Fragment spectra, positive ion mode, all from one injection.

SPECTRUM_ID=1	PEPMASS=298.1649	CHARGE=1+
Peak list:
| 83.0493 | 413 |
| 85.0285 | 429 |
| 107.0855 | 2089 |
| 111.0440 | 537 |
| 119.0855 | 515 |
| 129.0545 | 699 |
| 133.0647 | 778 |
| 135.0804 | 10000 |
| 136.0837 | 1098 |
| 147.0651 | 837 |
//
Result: Ion C15H24NO5+, likely [M+NH4]+ of C15H20O5; structure open. (p = 0.99). It comes off at 3.7 min.
Peak formulas, by exact mass: m/z 147.0651 C6H11O4+ (loss of C9H13NO); m/z 135.0804 C9H11O+ (loss of C6H13NO4); m/z 133.0647 C9H9O+ (loss of C6H15NO4); m/z 129.0545 C6H9O3+ (loss of C9H15NO2); m/z 119.0855 C9H11+ (loss of C6H13NO5); m/z 111.0440 C6H7O2+ (loss of C9H17NO3); m/z 107.0855 C8H11+ (loss of C7H13NO5); m/z 85.0285 C4H5O2+; m/z 83.0493 C5H7O+

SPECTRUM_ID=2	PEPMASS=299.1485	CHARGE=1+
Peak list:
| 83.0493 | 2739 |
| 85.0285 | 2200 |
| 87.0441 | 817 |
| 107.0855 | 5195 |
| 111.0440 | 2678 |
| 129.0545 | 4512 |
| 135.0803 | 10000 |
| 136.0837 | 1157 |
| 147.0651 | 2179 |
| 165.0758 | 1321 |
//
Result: Ion C15H23O6+, likely [M+H]+ of C15H22O6; structure open. (p = 0.97). It comes off at 3.5 min.
Possible structures for C15H22O6 [M+H]+ (probability): Cc1ccc(C2OCC(O)C(C(O)C(O)CO)O2)cc1C 0.09; Cc1ccc(C2OC(CO)C(O)C(C(O)CO)O2)cc1C 0.08; Cc1ccc(C2OCC(O)C(C(O)C(O)CO)O2)c(C)c1 0.06; other 0.77
Peak formulas, by exact mass: m/z 165.0758 C6H13O5+ (loss of C9H10O); m/z 147.0651 C6H11O4+ (loss of C9H12O2); m/z 135.0803 C9H11O+ (loss of C6H12O5); m/z 129.0545 C6H9O3+ (loss of C9H14O3); m/z 111.0440 C6H7O2+ (loss of C9H16O4); m/z 107.0855 C8H11+ (loss of C7H12O6); m/z 87.0441 C4H7O2+; m/z 85.0285 C4H5O2+; m/z 83.0493 C5H7O+

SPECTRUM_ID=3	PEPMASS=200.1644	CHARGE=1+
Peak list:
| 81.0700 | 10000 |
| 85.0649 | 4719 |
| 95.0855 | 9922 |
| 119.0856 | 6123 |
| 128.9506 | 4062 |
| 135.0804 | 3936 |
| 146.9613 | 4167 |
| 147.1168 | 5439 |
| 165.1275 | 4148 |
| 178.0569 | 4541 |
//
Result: Ion formula C11H22NO2+; adduct and structure open. (p = 0.96). It comes off at 3.8 min.
Peak formulas, by exact mass: m/z 165.1275 C11H17O+ (loss of H2O + NH3); m/z 147.1168 C11H15+ (loss of 2 H2O + NH3); m/z 119.0856 C9H11+ (loss of C2H11NO2); m/z 95.0855 C7H11+ (loss of C4H11NO2); m/z 85.0649 C5H9O+ (loss of C6H13NO); m/z 81.0700 C6H9+ (loss of C5H13NO2)

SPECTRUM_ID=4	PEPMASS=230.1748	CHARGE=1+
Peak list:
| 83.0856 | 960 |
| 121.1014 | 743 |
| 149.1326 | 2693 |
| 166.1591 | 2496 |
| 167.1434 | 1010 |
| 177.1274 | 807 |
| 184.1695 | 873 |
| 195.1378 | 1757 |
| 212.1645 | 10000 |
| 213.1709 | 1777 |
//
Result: Ion C12H24NO3+, likely [M+H]+ of C12H23NO3; structure open. Likely class: Fatty Acyls. (p = 0.97). It comes off at 4.0 min.
Possible structures for C12H23NO3 [M+H]+ (probability): 12-amino-12-oxododecanoic acid, NC(=O)CCCCCCCCCCC(=O)O (in silico) 0.21; other 0.79
Peak formulas, by exact mass: m/z 212.1645 C12H22NO2+ (loss of H2O); m/z 195.1378 C12H19O2+ (loss of H2O + NH3); m/z 184.1695 C11H22NO+ (loss of CH2O2); m/z 177.1274 C12H17O+ (loss of 2 H2O + NH3); m/z 167.1434 C11H19O+ (loss of CH5NO2); m/z 166.1591 C11H20N+ (loss of CH2O2 + H2O); m/z 149.1326 C11H17+ (loss of CH7NO3); m/z 83.0856 C6H11+ (loss of C6H13NO3)

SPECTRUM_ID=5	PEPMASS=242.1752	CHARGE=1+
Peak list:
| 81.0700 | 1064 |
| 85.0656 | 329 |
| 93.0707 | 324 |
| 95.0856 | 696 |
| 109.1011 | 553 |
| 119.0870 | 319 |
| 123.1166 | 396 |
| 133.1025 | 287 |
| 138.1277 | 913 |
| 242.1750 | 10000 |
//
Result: Ion formula C13H24NO3+; adduct and structure open. (p = 0.99). It comes off at 3.7 min.
Peak formulas, by exact mass: m/z 242.1750 C13H24NO3+ (precursor); m/z 109.1011 C8H13+ (loss of C5H11NO3); m/z 95.0856 C7H11+ (loss of C6H13NO3); m/z 93.0707 C7H9+ (loss of C6H15NO3); m/z 85.0656 C5H9O+ (loss of C8H15NO2); m/z 81.0700 C6H9+ (loss of C7H15NO3)

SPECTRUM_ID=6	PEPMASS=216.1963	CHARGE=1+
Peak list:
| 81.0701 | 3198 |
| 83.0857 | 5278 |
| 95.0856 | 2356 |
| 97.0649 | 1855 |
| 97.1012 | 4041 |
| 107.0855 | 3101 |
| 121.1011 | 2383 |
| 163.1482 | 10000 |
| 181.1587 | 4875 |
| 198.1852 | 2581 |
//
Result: Ion formula C12H26NO2+; adduct and structure open. (p = 1.00). It comes off at 4.0 min.
Peak formulas, by exact mass: m/z 198.1852 C12H24NO+ (loss of H2O); m/z 181.1587 C12H21O+ (loss of H2O + NH3); m/z 163.1482 C12H19+ (loss of 2 H2O + NH3); m/z 107.0855 C8H11+ (loss of C4H15NO2); m/z 97.1012 C7H13+ (loss of C5H13NO2); m/z 97.0649 C6H9O+ (loss of C6H17NO); m/z 95.0856 C7H11+ (loss of C5H15NO2); m/z 83.0857 C6H11+ (loss of C6H15NO2); m/z 81.0701 C6H9+ (loss of C6H17NO2)

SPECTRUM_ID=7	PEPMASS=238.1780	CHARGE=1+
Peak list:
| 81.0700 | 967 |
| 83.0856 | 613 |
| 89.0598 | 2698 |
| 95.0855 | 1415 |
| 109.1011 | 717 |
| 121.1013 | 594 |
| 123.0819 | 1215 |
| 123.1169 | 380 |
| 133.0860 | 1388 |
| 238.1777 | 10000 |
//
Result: Ion formula C12H25NNaO2+; adduct and structure open. Another ion of the same compound would help confirm this. (p = 0.98). It comes off at 4.0 min.
Peak formulas, by exact mass: m/z 238.1777 C12H25NNaO2+ (precursor); m/z 109.1011 C8H13+ (loss of C4H12NNaO2); m/z 95.0855 C7H11+ (loss of C5H14NNaO2); m/z 83.0856 C6H11+ (loss of C6H14NNaO2); m/z 81.0700 C6H9+ (loss of C6H16NNaO2)

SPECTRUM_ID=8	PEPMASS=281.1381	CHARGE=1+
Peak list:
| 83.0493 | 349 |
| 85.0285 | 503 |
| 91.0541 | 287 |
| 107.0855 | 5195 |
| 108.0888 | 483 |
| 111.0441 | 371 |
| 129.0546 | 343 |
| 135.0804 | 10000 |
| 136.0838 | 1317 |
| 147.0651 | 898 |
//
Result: Ion formula C15H21O5+; adduct and structure open. (p = 0.99). It comes off at 3.4 min.
Possible structures for C15H22O6 [M+H-H2O]+ (probability): Cc1ccc(C2OC(CO)C(O)C(C(O)CO)O2)cc1C 0.09; Cc1ccc(C2OCC(O)C(C(O)C(O)CO)O2)c(C)c1 0.05; other 0.86
Peak formulas, by exact mass: m/z 147.0651 C6H11O4+ (loss of C9H10O); m/z 135.0804 C9H11O+ (loss of C6H10O4); m/z 107.0855 C8H11+ (loss of C7H10O5); m/z 85.0285 C4H5O2+ (loss of C11H16O3)

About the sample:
Organisms in the study include: Homo sapiens, Propionibacterium acnes
Acquired on: Q Exactive
Preparation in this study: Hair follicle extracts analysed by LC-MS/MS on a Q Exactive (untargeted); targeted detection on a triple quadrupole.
Title: hair follicles propimycin detection
Repository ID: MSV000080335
